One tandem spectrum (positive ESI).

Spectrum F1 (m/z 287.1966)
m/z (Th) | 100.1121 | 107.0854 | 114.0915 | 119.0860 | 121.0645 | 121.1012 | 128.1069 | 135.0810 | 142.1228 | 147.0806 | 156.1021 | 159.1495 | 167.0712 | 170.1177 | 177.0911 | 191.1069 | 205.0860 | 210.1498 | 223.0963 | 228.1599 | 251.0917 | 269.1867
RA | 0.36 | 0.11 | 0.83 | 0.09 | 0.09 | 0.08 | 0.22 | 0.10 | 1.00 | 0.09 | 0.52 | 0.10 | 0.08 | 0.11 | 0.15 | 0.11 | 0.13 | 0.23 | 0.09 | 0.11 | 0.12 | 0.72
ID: C14H27N2O4+; most likely C14H26N2O4 as [M+H]+. No structure assigned. Confidence 0.84. Observed at 4.0 min.
Peak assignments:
- 100.1121: C6H14N+
- 107.0854: C8H11+
- 114.0915: C6H12NO+
- 119.0860: C9H11+
- 121.0645: C8H9O+
- 121.1012: C9H13+
- 128.1069: C7H14NO+
- 135.0810: C9H11O+
- 142.1228: C8H16NO+
- 147.0806: C10H11O+
- 156.1021: C8H14NO2+
- 159.1495: C8H19N2O+
- 170.1177: C9H16NO2+
- 177.0911: C11H13O2+
- 191.1069: C12H15O2+ (C2H12N2O2 lost)
- 210.1498: C12H20NO2+ (C2H7NO2 lost)
- 228.1599: C12H22NO3+ (C2H5NO lost)
- 269.1867: C14H25N2O3+ (H2O lost)

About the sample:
Source given for the study: environmental samples
Mass spectrometer: Q Exactive
Study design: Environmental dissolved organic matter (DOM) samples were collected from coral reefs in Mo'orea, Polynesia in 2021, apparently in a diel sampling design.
Setting: coral reef
Material: reef water dissolved organic matter
Study: Moorea2021 Diel PearlJam Recharge
